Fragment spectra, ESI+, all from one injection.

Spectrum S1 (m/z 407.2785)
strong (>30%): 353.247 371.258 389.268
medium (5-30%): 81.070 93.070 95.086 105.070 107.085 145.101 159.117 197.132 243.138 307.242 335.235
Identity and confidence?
[M+H]+, C24H38O5, OC1CC2CC(O)CCC2(C)C2CC(=O)C3(C)C(C(C)CCC(=O)O)CCC3C12, 3-alpha-7-beta-12-keto [level 2] A positional isomer or stereoisomer could give the same spectrum. Observed at 5.8 min.
Assigned peaks: m/z 81.070 C6H9+; m/z 93.070 C7H9+; m/z 95.086 C7H11+; m/z 105.070 C8H9+; m/z 107.085 C8H11+; m/z 145.101 C11H13+; m/z 159.117 C12H15+; m/z 197.132 C15H17+; m/z 307.242 C23H31+; m/z 335.235 C24H31O+ (H8O4 lost); m/z 353.247 C24H33O2+ (3 H2O lost); m/z 371.258 C24H35O3+ (2 H2O lost); m/z 389.268 C24H37O4+ (H2O lost)

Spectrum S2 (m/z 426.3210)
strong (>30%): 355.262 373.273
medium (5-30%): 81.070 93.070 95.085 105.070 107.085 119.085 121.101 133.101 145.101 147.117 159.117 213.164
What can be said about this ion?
Putatively cholic acid (C24H40O5, [M+NH4]+): CC(CCC(=O)O)C1CCC2C3C(O)CC4CC(O)CCC4(C)C3CC(O)C12C. Observed at 5.8 min.
Assigned peaks: m/z 81.070 C6H9+; m/z 93.070 C7H9+; m/z 95.085 C7H11+; m/z 105.070 C8H9+; m/z 107.085 C8H11+; m/z 119.085 C9H11+; m/z 121.101 C9H13+; m/z 133.101 C10H13+; m/z 145.101 C11H13+; m/z 147.117 C11H15+; m/z 159.117 C12H15+; m/z 213.164 C16H21+; m/z 355.262 C24H35O2+ (H9NO3 lost); m/z 373.273 C24H37O3+ (2 H2O + NH3 lost)

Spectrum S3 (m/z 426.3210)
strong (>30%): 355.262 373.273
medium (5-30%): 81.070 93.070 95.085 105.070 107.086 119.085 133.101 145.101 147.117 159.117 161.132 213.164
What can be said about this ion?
Neutral formula C24H40O5 ([M+NH4]+); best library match cholic acid, SMILES CC(CCC(=O)O)C1CCC2C3C(O)CC4CC(O)CCC4(C)C3CC(O)C12C. A positional isomer or stereoisomer could give the same spectrum. Observed at 5.9 min.
Assigned peaks: m/z 81.070 C6H9+; m/z 93.070 C7H9+; m/z 95.085 C7H11+; m/z 105.070 C8H9+; m/z 107.086 C8H11+; m/z 119.085 C9H11+; m/z 133.101 C10H13+; m/z 145.101 C11H13+; m/z 147.117 C11H15+; m/z 159.117 C12H15+; m/z 161.132 C12H17+; m/z 213.164 C16H21+; m/z 355.262 C24H35O2+ (H9NO3 lost); m/z 373.273 C24H37O3+ (2 H2O + NH3 lost)

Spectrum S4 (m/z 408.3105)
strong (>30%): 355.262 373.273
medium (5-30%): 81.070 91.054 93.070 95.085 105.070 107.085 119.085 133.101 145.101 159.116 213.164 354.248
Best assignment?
Composition C24H42NO4+; not identified further. Class: Steroids and steroid derivatives. Observed at 5.8 min.
Assigned peaks: m/z 81.070 C6H9+; m/z 91.054 C7H7+; m/z 93.070 C7H9+; m/z 95.085 C7H11+; m/z 105.070 C8H9+; m/z 107.085 C8H11+; m/z 119.085 C9H11+; m/z 133.101 C10H13+; m/z 145.101 C11H13+; m/z 159.116 C12H15+; m/z 213.164 C16H21+; m/z 355.262 C24H35O2+ (2 H2O + NH3 lost); m/z 373.273 C24H37O3+ (H2O + NH3 lost)
Structure candidates for C24H38O4 [M+NH4]+, most likely first: Apocholic acid, CC(CCC(=O)O)C1CCC2=C3CCC4CC(O)CCC4(C)C3CC(O)C21C 0.37; 7alpha-hydroxy-3-oxo-5beta-cholan-24-oate, CC(CCC(=O)O)C1CCC2C3C(O)CC4CC(=O)CCC4(C)C3CCC12C 0.07; something else 0.56

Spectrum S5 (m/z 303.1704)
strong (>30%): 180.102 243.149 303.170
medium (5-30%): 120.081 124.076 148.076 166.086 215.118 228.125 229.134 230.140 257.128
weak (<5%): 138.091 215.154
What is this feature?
Composition C17H23N2O3+; not identified further. May be an in-source fragment. Observed at 5.7 min.
Assigned peaks: m/z 120.081 C8H10N+; m/z 124.076 C7H10NO+; m/z 138.091 C8H12NO+; m/z 148.076 C9H10NO+; m/z 166.086 C9H12NO2+; m/z 180.102 C10H14NO2+; m/z 215.118 C13H15N2O+ (C4H8O2 lost); m/z 215.154 C14H19N2+ (C3H4O3 lost); m/z 229.134 C14H17N2O+ (C3H6O2 lost); m/z 243.149 C15H19N2O+ (C2H4O2 lost); m/z 257.128 C15H17N2O2+ (C2H6O lost); m/z 303.170 C17H23N2O3+ (precursor)

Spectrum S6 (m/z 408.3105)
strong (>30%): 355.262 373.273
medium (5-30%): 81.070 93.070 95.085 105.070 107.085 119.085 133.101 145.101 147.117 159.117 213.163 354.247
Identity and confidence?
Composition C24H42NO4+; not identified further. Class: Steroids and steroid derivatives. Observed at 5.9 min.
Assigned peaks: m/z 81.070 C6H9+; m/z 93.070 C7H9+; m/z 95.085 C7H11+; m/z 105.070 C8H9+; m/z 107.085 C8H11+; m/z 119.085 C9H11+; m/z 133.101 C10H13+; m/z 145.101 C11H13+; m/z 147.117 C11H15+; m/z 159.117 C12H15+; m/z 213.163 C16H21+; m/z 355.262 C24H35O2+ (2 H2O + NH3 lost); m/z 373.273 C24H37O3+ (H2O + NH3 lost)
Structure candidates for C24H38O4 [M+NH4]+, most likely first: Apocholic acid, CC(CCC(=O)O)C1CCC2=C3CCC4CC(O)CCC4(C)C3CC(O)C21C 0.37; 7alpha-hydroxy-3-oxo-5beta-cholan-24-oate, CC(CCC(=O)O)C1CCC2C3C(O)CC4CC(=O)CCC4(C)C3CCC12C 0.07; something else 0.56

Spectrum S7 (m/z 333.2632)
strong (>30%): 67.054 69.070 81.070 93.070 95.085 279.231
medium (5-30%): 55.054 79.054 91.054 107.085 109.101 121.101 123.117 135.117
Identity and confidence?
Ion C18H37O5+, likely [M+H]+ of C18H36O5; structure open. Class: Fatty Acyls. Observed at 5.8 min.
Assigned peaks: m/z 55.054 C4H7+; m/z 67.054 C5H7+; m/z 69.070 C5H9+; m/z 79.054 C6H7+; m/z 81.070 C6H9+; m/z 91.054 C7H7+; m/z 93.070 C7H9+; m/z 95.085 C7H11+; m/z 107.085 C8H11+; m/z 109.101 C8H13+; m/z 121.101 C9H13+; m/z 123.117 C9H15+; m/z 135.117 C10H15+; m/z 279.231 C18H31O2+ (3 H2O lost)
Structure candidates for C18H36O5 [M+H]+, most likely first: CCCCCC(O)C(O)CC(O)CCCCCCCCC(=O)O (in silico) 0.05; 9,10,13-trihydroxystearic acid, CCCCCC(O)CCC(O)C(O)CCCCCCCC(=O)O 0.04; 9,12,13-trihydroxyoctadecanoic acid, CCCCCC(O)C(O)CCC(O)CCCCCCCC(=O)O (in silico) 0.03; something else 0.88

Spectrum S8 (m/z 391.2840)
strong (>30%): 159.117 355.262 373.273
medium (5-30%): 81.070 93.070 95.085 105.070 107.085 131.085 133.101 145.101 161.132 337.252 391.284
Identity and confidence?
Ion C24H39O4+, likely [M+H]+ of C24H38O4; structure open. Observed at 5.7 min.
Assigned peaks: m/z 81.070 C6H9+; m/z 93.070 C7H9+; m/z 95.085 C7H11+; m/z 105.070 C8H9+; m/z 107.085 C8H11+; m/z 131.085 C10H11+; m/z 133.101 C10H13+; m/z 145.101 C11H13+; m/z 159.117 C12H15+; m/z 161.132 C12H17+; m/z 337.252 C24H33O+ (3 H2O lost); m/z 355.262 C24H35O2+ (2 H2O lost); m/z 373.273 C24H37O3+ (H2O lost); m/z 391.284 C24H39O4+ (precursor)
Structure candidates for C24H38O4 [M+H]+, most likely first: CC(CCC(=O)O)C1CCC2C3CC(=O)C4CC(O)CCC4(C)C3CCC12C 0.09; 3beta,7beta-Dihydroxychol-5-en-24-oic Acid, CC(CCC(=O)O)C1CCC2C3C(O)C=C4CC(O)CCC4(C)C3CCC12C 0.05; something else 0.86

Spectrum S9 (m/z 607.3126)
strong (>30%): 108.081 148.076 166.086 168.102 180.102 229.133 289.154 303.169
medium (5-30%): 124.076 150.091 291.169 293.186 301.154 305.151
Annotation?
Ion C33H43N4O7+, likely [M+H]+ of C33H42N4O7; structure open. Class: Tetrapyrroles and derivatives. Observed at 5.8 min.
Assigned peaks: m/z 108.081 C7H10N+; m/z 124.076 C7H10NO+; m/z 148.076 C9H10NO+; m/z 150.091 C9H12NO+; m/z 166.086 C9H12NO2+; m/z 168.102 C9H14NO2+; m/z 180.102 C10H14NO2+; m/z 229.133 C14H17N2O+; m/z 289.154 C16H21N2O3+; m/z 291.169 C16H23N2O3+; m/z 293.186 C16H25N2O3+; m/z 301.154 C17H21N2O3+; m/z 303.169 C17H23N2O3+; m/z 305.151 C19H19N3O+•

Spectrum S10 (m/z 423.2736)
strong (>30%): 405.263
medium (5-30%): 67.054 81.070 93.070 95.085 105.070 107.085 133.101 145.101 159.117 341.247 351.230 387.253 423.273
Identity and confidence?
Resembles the [M+H-H2O]+ spectrum of cholic acid (CC(CCC(=O)O)C1CCC2C3C(O)CC4CC(O)CCC4(C)C3CC(O)C12C, m/z 391.2843); the precursor differs by +O2. Ion formula C24H39O6+. The link is tentative. Observed at 5.9 min.
Assigned peaks: m/z 67.054 C5H7+; m/z 81.070 C6H9+; m/z 93.070 C7H9+; m/z 95.085 C7H11+; m/z 105.070 C8H9+; m/z 107.085 C8H11+; m/z 133.101 C10H13+; m/z 145.101 C11H13+; m/z 159.117 C12H15+; m/z 341.247 C23H33O2+ (CH6O4 lost); m/z 387.253 C24H35O4+ (2 H2O lost); m/z 405.263 C24H37O5+ (H2O lost); m/z 423.273 C24H39O6+ (precursor)

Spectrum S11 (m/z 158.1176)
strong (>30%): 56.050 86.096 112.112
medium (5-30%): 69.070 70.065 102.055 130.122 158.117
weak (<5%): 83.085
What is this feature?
Ion C8H16NO2+, likely [M+H]+ of C8H15NO2; structure open. Observed at 5.9 min.
Assigned peaks: m/z 56.050 C3H6N+; m/z 69.070 C5H9+ (C3H7NO2 lost); m/z 70.065 C4H8N+ (C4H8O2 lost); m/z 86.096 C5H12N+ (C3H4O2 lost); m/z 102.055 C4H8NO2+ (C4H8 lost); m/z 112.112 C7H14N+ (CH2O2 lost); m/z 130.122 C7H16NO+ (CO lost); m/z 158.117 C8H16NO2+ (precursor)
Structure candidates for C8H15NO2 [M+H]+, most likely first: 2-(ethenylamino)-4-methylpentanoic acid, C=CNC(CC(C)C)C(=O)O 0.13; 2-methyl-4-(2-methylpropyl)-1,3-oxazolidin-5-one, CC(C)CC1NC(C)OC1=O 0.04; something else 0.83

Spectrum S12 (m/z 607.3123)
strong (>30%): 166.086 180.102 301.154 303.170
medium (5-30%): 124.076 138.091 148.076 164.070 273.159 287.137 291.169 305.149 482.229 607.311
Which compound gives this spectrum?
Ion C33H43N4O7+, likely [M+H]+ of C33H42N4O7; structure open. Class: Tetrapyrroles and derivatives. Observed at 5.7 min.
Assigned peaks: m/z 124.076 C7H10NO+; m/z 138.091 C8H12NO+; m/z 148.076 C9H10NO+; m/z 164.070 C9H10NO2+; m/z 166.086 C9H12NO2+; m/z 180.102 C10H14NO2+; m/z 273.159 C16H21N2O2+; m/z 291.169 C16H23N2O3+; m/z 301.154 C17H21N2O3+; m/z 303.170 C17H23N2O3+; m/z 305.149 C16H21N2O4+; m/z 482.229 C26H32N3O6+; m/z 607.311 C33H43N4O7+ (precursor)

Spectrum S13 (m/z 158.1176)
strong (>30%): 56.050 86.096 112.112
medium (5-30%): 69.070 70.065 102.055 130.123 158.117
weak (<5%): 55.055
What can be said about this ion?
Ion C8H16NO2+, likely [M+H]+ of C8H15NO2; structure open. Observed at 5.8 min.
Assigned peaks: m/z 56.050 C3H6N+; m/z 69.070 C5H9+ (C3H7NO2 lost); m/z 70.065 C4H8N+ (C4H8O2 lost); m/z 86.096 C5H12N+ (C3H4O2 lost); m/z 102.055 C4H8NO2+ (C4H8 lost); m/z 112.112 C7H14N+ (CH2O2 lost); m/z 130.123 C7H16NO+ (CO lost); m/z 158.117 C8H16NO2+ (precursor)
Structure candidates for C8H15NO2 [M+H]+, most likely first: 2-(ethenylamino)-4-methylpentanoic acid, C=CNC(CC(C)C)C(=O)O 0.13; 2-methyl-4-(2-methylpropyl)-1,3-oxazolidin-5-one, CC(C)CC1NC(C)OC1=O 0.04; something else 0.83

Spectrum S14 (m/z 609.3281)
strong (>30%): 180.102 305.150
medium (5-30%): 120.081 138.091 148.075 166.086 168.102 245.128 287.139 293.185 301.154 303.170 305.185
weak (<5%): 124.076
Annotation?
Ion C33H45N4O7+, likely [M+H]+ of C33H44N4O7; structure open. Class: Tetrapyrroles and derivatives. Observed at 5.7 min.
Assigned peaks: m/z 120.081 C8H10N+; m/z 124.076 C7H10NO+; m/z 138.091 C8H12NO+; m/z 148.075 C9H10NO+; m/z 166.086 C9H12NO2+; m/z 168.102 C9H14NO2+; m/z 180.102 C10H14NO2+; m/z 245.128 C14H17N2O2+; m/z 287.139 C16H19N2O3+; m/z 293.185 C16H25N2O3+; m/z 301.154 C17H21N2O3+; m/z 303.170 C17H23N2O3+; m/z 305.150 C16H21N2O4+; m/z 305.185 C17H25N2O3+

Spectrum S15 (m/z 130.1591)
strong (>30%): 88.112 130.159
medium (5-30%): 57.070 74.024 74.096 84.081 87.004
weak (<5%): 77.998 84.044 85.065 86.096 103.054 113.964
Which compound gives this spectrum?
Composition C8H20N+; not identified further. Class: Organonitrogen compounds. Observed at 5.8 min.
Assigned peaks: m/z 57.070 C4H9+ (C4H11N lost); m/z 74.096 C4H12N+ (C4H8 lost); m/z 86.096 C5H12N+ (C3H8 lost); m/z 88.112 C5H14N+ (C3H6 lost); m/z 130.159 C8H20N+ (precursor)

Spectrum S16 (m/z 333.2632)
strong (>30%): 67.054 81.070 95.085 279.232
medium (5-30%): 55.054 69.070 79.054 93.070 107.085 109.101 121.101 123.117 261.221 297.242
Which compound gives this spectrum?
Ion C18H37O5+, likely [M+H]+ of C18H36O5; structure open. Class: Fatty Acyls. Observed at 5.8 min.
Assigned peaks: m/z 55.054 C4H7+; m/z 67.054 C5H7+; m/z 69.070 C5H9+; m/z 79.054 C6H7+; m/z 81.070 C6H9+; m/z 93.070 C7H9+; m/z 95.085 C7H11+; m/z 107.085 C8H11+; m/z 109.101 C8H13+; m/z 121.101 C9H13+; m/z 123.117 C9H15+; m/z 261.221 C18H29O+ (H8O4 lost); m/z 279.232 C18H31O2+ (3 H2O lost); m/z 297.242 C18H33O3+ (2 H2O lost)
Structure candidates for C18H36O5 [M+H]+, most likely first: CCCCCC(O)C(O)CC(O)CCCCCCCCC(=O)O (in silico) 0.05; 9,10,13-trihydroxystearic acid, CCCCCC(O)CCC(O)C(O)CCCCCCCC(=O)O 0.04; 9,12,13-trihydroxyoctadecanoic acid, CCCCCC(O)C(O)CCC(O)CCCCCCCC(=O)O (in silico) 0.03; something else 0.88

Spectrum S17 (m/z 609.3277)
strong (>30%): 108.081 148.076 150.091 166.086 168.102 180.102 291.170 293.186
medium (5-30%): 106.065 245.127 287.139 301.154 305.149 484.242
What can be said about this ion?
Ion C33H45N4O7+, likely [M+H]+ of C33H44N4O7; structure open. Class: Tetrapyrroles and derivatives. Observed at 5.9 min.
Assigned peaks: m/z 106.065 C7H8N+; m/z 108.081 C7H10N+; m/z 148.076 C9H10NO+; m/z 150.091 C9H12NO+; m/z 166.086 C9H12NO2+; m/z 168.102 C9H14NO2+; m/z 180.102 C10H14NO2+; m/z 245.127 C14H17N2O2+; m/z 287.139 C16H19N2O3+; m/z 291.170 C16H23N2O3+; m/z 293.186 C16H25N2O3+; m/z 301.154 C17H21N2O3+; m/z 305.149 C16H21N2O4+; m/z 484.242 C26H34N3O6+

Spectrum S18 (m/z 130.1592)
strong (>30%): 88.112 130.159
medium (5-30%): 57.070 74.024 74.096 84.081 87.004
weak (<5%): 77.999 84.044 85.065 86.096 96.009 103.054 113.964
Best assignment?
Composition C8H20N+; not identified further. Class: Organonitrogen compounds. Observed at 5.9 min.
Assigned peaks: m/z 57.070 C4H9+ (C4H11N lost); m/z 74.096 C4H12N+ (C4H8 lost); m/z 86.096 C5H12N+ (C3H8 lost); m/z 88.112 C5H14N+ (C3H6 lost); m/z 130.159 C8H20N+ (precursor)

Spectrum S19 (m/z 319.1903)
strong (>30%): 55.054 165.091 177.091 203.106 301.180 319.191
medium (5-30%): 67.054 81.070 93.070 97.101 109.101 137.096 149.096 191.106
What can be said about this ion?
Ion C19H27O4+, likely [M+H]+ of C19H26O4; structure open. Observed at 5.8 min.
Assigned peaks: m/z 55.054 C4H7+; m/z 67.054 C5H7+; m/z 81.070 C6H9+; m/z 93.070 C7H9+; m/z 97.101 C7H13+; m/z 109.101 C8H13+; m/z 137.096 C9H13O+; m/z 149.096 C10H13O+; m/z 165.091 C10H13O2+; m/z 177.091 C11H13O2+; m/z 191.106 C12H15O2+; m/z 203.106 C13H15O2+; m/z 301.180 C19H25O3+ (H2O lost); m/z 319.191 C19H27O4+ (precursor)
Structure candidates for C19H26O4 [M+H]+, most likely first: Cc1c(C)c2c(c(C)c1O)C=CC(C)(CCCC(C)C(=O)O)O2 (in silico) 0.12; something else 0.88

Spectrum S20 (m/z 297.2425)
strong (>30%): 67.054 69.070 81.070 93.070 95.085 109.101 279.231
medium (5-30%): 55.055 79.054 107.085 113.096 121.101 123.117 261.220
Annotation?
Composition C18H33O3+; not identified further. Observed at 5.8 min.
Assigned peaks: m/z 55.055 C4H7+; m/z 67.054 C5H7+; m/z 69.070 C5H9+; m/z 79.054 C6H7+; m/z 81.070 C6H9+; m/z 93.070 C7H9+; m/z 95.085 C7H11+; m/z 107.085 C8H11+; m/z 109.101 C8H13+; m/z 113.096 C7H13O+; m/z 121.101 C9H13+; m/z 123.117 C9H15+; m/z 261.220 C18H29O+ (2 H2O lost); m/z 279.231 C18H31O2+ (H2O lost)

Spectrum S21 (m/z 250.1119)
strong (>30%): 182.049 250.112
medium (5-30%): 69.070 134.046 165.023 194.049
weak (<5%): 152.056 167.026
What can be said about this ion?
Ion C11H16N5S+, likely [M+H]+ of C11H15N5S; structure open. Class: Imidazopyrimidines. Observed at 5.8 min.
Assigned peaks: m/z 69.070 C5H9+; m/z 134.046 C5H4N5+; m/z 165.023 C6H5N4S+ (C5H11N lost); m/z 182.049 C6H8N5S+ (C5H8 lost); m/z 194.049 C7H8N5S+ (C4H8 lost); m/z 250.112 C11H16N5S+ (precursor)
Structure candidates for C11H15N5S [M+H]+, most likely first: N-(3-methylbut-2-enyl)-2-methylsulfanyl-7H-purin-6-amine, CSc1nc(NCC=C(C)C)c2[nH]cnc2n1 0.34; something else 0.66

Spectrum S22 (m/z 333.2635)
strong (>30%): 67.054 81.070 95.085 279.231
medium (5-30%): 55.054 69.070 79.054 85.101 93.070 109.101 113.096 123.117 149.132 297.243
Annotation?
Ion C18H37O5+, likely [M+H]+ of C18H36O5; structure open. Class: Fatty Acyls. Observed at 5.7 min.
Assigned peaks: m/z 55.054 C4H7+; m/z 67.054 C5H7+; m/z 69.070 C5H9+; m/z 79.054 C6H7+; m/z 81.070 C6H9+; m/z 85.101 C6H13+; m/z 93.070 C7H9+; m/z 95.085 C7H11+; m/z 109.101 C8H13+; m/z 113.096 C7H13O+; m/z 123.117 C9H15+; m/z 149.132 C11H17+; m/z 279.231 C18H31O2+ (3 H2O lost); m/z 297.243 C18H33O3+ (2 H2O lost)
Structure candidates for C18H36O5 [M+H]+, most likely first: CCCCCC(O)C(O)CC(O)CCCCCCCCC(=O)O (in silico) 0.05; 9,10,13-trihydroxystearic acid, CCCCCC(O)CCC(O)C(O)CCCCCCCC(=O)O 0.04; 9,12,13-trihydroxyoctadecanoic acid, CCCCCC(O)C(O)CCC(O)CCCCCCCC(=O)O (in silico) 0.03; something else 0.88

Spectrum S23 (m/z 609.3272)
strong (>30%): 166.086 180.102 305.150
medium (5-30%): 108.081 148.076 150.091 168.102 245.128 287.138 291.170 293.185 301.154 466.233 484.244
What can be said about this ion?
Ion C33H45N4O7+, likely [M+H]+ of C33H44N4O7; structure open. Class: Tetrapyrroles and derivatives. Observed at 5.8 min.
Assigned peaks: m/z 108.081 C7H10N+; m/z 148.076 C9H10NO+; m/z 150.091 C9H12NO+; m/z 166.086 C9H12NO2+; m/z 168.102 C9H14NO2+; m/z 180.102 C10H14NO2+; m/z 245.128 C14H17N2O2+; m/z 287.138 C16H19N2O3+; m/z 291.170 C16H23N2O3+; m/z 293.185 C16H25N2O3+; m/z 301.154 C17H21N2O3+; m/z 305.150 C16H21N2O4+; m/z 466.233 C26H32N3O5+; m/z 484.244 C26H34N3O6+

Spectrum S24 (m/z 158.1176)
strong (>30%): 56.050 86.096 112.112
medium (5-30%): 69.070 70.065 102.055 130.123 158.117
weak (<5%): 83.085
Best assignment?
Ion C8H16NO2+, likely [M+H]+ of C8H15NO2; structure open. Observed at 5.7 min.
Assigned peaks: m/z 56.050 C3H6N+; m/z 69.070 C5H9+ (C3H7NO2 lost); m/z 70.065 C4H8N+ (C4H8O2 lost); m/z 86.096 C5H12N+ (C3H4O2 lost); m/z 102.055 C4H8NO2+ (C4H8 lost); m/z 112.112 C7H14N+ (CH2O2 lost); m/z 130.123 C7H16NO+ (CO lost); m/z 158.117 C8H16NO2+ (precursor)
Structure candidates for C8H15NO2 [M+H]+, most likely first: 2-(ethenylamino)-4-methylpentanoic acid, C=CNC(CC(C)C)C(=O)O 0.13; 2-methyl-4-(2-methylpropyl)-1,3-oxazolidin-5-one, CC(C)CC1NC(C)OC1=O 0.04; something else 0.83

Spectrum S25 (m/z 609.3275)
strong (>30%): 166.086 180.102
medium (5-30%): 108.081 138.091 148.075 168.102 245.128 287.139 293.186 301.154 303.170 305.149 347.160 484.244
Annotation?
Ion C33H45N4O7+, likely [M+H]+ of C33H44N4O7; structure open. Class: Tetrapyrroles and derivatives. Observed at 5.8 min.
Assigned peaks: m/z 108.081 C7H10N+; m/z 138.091 C8H12NO+; m/z 148.075 C9H10NO+; m/z 166.086 C9H12NO2+; m/z 168.102 C9H14NO2+; m/z 180.102 C10H14NO2+; m/z 245.128 C14H17N2O2+; m/z 287.139 C16H19N2O3+; m/z 293.186 C16H25N2O3+; m/z 301.154 C17H21N2O3+; m/z 303.170 C17H23N2O3+; m/z 305.149 C16H21N2O4+; m/z 347.160 C18H23N2O5+; m/z 484.244 C26H34N3O6+

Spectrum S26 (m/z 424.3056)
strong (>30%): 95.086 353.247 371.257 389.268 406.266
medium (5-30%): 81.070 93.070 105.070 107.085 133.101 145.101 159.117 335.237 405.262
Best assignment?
Ion C24H42NO5+, likely [M+NH4]+ of C24H38O5; structure open. Class: Steroids and steroid derivatives. Observed at 5.9 min.
Assigned peaks: m/z 81.070 C6H9+; m/z 93.070 C7H9+; m/z 95.086 C7H11+; m/z 105.070 C8H9+; m/z 107.085 C8H11+; m/z 133.101 C10H13+; m/z 145.101 C11H13+; m/z 159.117 C12H15+; m/z 335.237 C24H31O+ (H11NO4 lost); m/z 353.247 C24H33O2+ (H9NO3 lost); m/z 371.257 C24H35O3+ (2 H2O + NH3 lost); m/z 389.268 C24H37O4+ (H2O + NH3 lost)
Structure candidates for C24H38O5 [M+NH4]+, most likely first: 3-Dehydrocholic acid, CC(CCC(=O)O)C1CCC2C3C(O)CC4CC(=O)CCC4(C)C3CC(O)C12C 0.16; something else 0.84

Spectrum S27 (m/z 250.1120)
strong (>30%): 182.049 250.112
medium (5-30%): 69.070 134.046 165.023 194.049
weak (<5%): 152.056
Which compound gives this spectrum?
Ion C11H16N5S+, likely [M+H]+ of C11H15N5S; structure open. Class: Imidazopyrimidines. Observed at 5.9 min.
Assigned peaks: m/z 69.070 C5H9+; m/z 134.046 C5H4N5+; m/z 165.023 C6H5N4S+ (C5H11N lost); m/z 182.049 C6H8N5S+ (C5H8 lost); m/z 194.049 C7H8N5S+ (C4H8 lost); m/z 250.112 C11H16N5S+ (precursor)
Structure candidates for C11H15N5S [M+H]+, most likely first: N-(3-methylbut-2-enyl)-2-methylsulfanyl-7H-purin-6-amine, CSc1nc(NCC=C(C)C)c2[nH]cnc2n1 0.34; something else 0.66

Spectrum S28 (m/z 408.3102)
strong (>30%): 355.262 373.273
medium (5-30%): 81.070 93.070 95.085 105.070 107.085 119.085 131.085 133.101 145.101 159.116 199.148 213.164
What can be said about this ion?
Composition C24H42NO4+; not identified further. Class: Steroids and steroid derivatives. Observed at 5.7 min.
Assigned peaks: m/z 81.070 C6H9+; m/z 93.070 C7H9+; m/z 95.085 C7H11+; m/z 105.070 C8H9+; m/z 107.085 C8H11+; m/z 119.085 C9H11+; m/z 131.085 C10H11+; m/z 133.101 C10H13+; m/z 145.101 C11H13+; m/z 159.116 C12H15+; m/z 199.148 C15H19+; m/z 213.164 C16H21+; m/z 355.262 C24H35O2+ (2 H2O + NH3 lost); m/z 373.273 C24H37O3+ (H2O + NH3 lost)
Structure candidates for C24H38O4 [M+NH4]+, most likely first: Apocholic acid, CC(CCC(=O)O)C1CCC2=C3CCC4CC(O)CCC4(C)C3CC(O)C21C 0.37; 7alpha-hydroxy-3-oxo-5beta-cholan-24-oate, CC(CCC(=O)O)C1CCC2C3C(O)CC4CC(=O)CCC4(C)C3CCC12C 0.07; something else 0.56

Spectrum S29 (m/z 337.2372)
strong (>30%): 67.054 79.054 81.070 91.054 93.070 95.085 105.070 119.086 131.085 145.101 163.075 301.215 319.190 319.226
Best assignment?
Ion C20H33O4+, likely [M+H]+ of C20H32O4; structure open. Observed at 5.9 min.
Assigned peaks: m/z 67.054 C5H7+; m/z 79.054 C6H7+; m/z 81.070 C6H9+; m/z 91.054 C7H7+; m/z 93.070 C7H9+; m/z 95.085 C7H11+; m/z 105.070 C8H9+; m/z 119.086 C9H11+; m/z 131.085 C10H11+; m/z 145.101 C11H13+; m/z 163.075 C10H11O2+; m/z 301.215 C20H29O2+ (2 H2O lost); m/z 319.226 C20H31O3+ (H2O lost)
Structure candidates for C20H32O4 [M+H]+, most likely first: PGB1, CCCCCC(O)C=CC1=C(CCCCCCC(=O)O)C(=O)CC1 0.16; something else 0.84

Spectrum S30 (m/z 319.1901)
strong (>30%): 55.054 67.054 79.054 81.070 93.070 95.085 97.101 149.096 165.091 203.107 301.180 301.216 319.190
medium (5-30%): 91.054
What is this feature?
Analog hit: FA 18:4;O | [M+H-H2O]+ | delta +43.9898 | +CO2. That gives C19H27O4+. The scaffold is a hypothesis. Co-elutes with S29, which gives this ion as a fragment: possibly formed in the source. Observed at 5.9 min.
Assigned peaks: m/z 55.054 C4H7+; m/z 67.054 C5H7+; m/z 79.054 C6H7+; m/z 81.070 C6H9+; m/z 91.054 C7H7+; m/z 93.070 C7H9+; m/z 95.085 C7H11+; m/z 97.101 C7H13+; m/z 149.096 C10H13O+; m/z 165.091 C10H13O2+; m/z 203.107 C13H15O2+; m/z 301.180 C19H25O3+ (H2O lost); m/z 319.190 C19H27O4+ (precursor)

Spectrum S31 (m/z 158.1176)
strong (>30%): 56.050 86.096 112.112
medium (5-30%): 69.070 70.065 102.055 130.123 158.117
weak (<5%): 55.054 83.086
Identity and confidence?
Ion C8H16NO2+, likely [M+H]+ of C8H15NO2; structure open. Observed at 5.8 min.
Assigned peaks: m/z 56.050 C3H6N+; m/z 69.070 C5H9+ (C3H7NO2 lost); m/z 70.065 C4H8N+ (C4H8O2 lost); m/z 86.096 C5H12N+ (C3H4O2 lost); m/z 102.055 C4H8NO2+ (C4H8 lost); m/z 112.112 C7H14N+ (CH2O2 lost); m/z 130.123 C7H16NO+ (CO lost); m/z 158.117 C8H16NO2+ (precursor)
Structure candidates for C8H15NO2 [M+H]+, most likely first: 2-(ethenylamino)-4-methylpentanoic acid, C=CNC(CC(C)C)C(=O)O 0.13; 2-methyl-4-(2-methylpropyl)-1,3-oxazolidin-5-one, CC(C)CC1NC(C)OC1=O 0.04; something else 0.83

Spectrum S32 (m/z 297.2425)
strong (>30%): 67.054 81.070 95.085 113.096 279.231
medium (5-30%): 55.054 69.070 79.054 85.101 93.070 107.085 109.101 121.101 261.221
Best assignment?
Composition C18H33O3+; not identified further. Observed at 5.7 min.
Assigned peaks: m/z 55.054 C4H7+; m/z 67.054 C5H7+; m/z 69.070 C5H9+; m/z 79.054 C6H7+; m/z 81.070 C6H9+; m/z 85.101 C6H13+; m/z 93.070 C7H9+; m/z 95.085 C7H11+; m/z 107.085 C8H11+; m/z 109.101 C8H13+; m/z 113.096 C7H13O+; m/z 121.101 C9H13+; m/z 261.221 C18H29O+ (2 H2O lost); m/z 279.231 C18H31O2+ (H2O lost)

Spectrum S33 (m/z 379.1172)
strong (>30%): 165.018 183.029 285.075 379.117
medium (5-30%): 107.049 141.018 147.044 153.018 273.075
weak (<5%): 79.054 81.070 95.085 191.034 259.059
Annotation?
Ion C22H19O6+, likely [M+H]+ of C22H18O6; structure open. Class: Diarylheptanoids. Observed at 5.7 min.
Assigned peaks: m/z 79.054 C6H7+; m/z 81.070 C6H9+; m/z 95.085 C7H11+; m/z 107.049 C7H7O+; m/z 141.018 C6H5O4+; m/z 147.044 C9H7O2+; m/z 153.018 C7H5O4+; m/z 165.018 C8H5O4+; m/z 183.029 C8H7O5+; m/z 273.075 C15H13O5+; m/z 285.075 C16H13O5+ (C6H6O lost); m/z 379.117 C22H19O6+ (precursor)
Structure candidates for C22H18O6 [M+H]+, most likely first: Phelligrin A, O=C1CC(c2ccc(O)cc2)Oc2cc(O)c(Cc3ccccc3O)c(O)c21 0.16; O=C1CC(c2ccc(O)cc2)Oc2c(Cc3ccc(O)cc3)c(O)cc(O)c21 0.05; O=C1CC(c2ccc(O)cc2)Oc2c(Cc3ccccc3O)c(O)cc(O)c21 (in silico) 0.04; something else 0.75

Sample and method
Source: Mus musculus
Instrument: Q Exactive
Project: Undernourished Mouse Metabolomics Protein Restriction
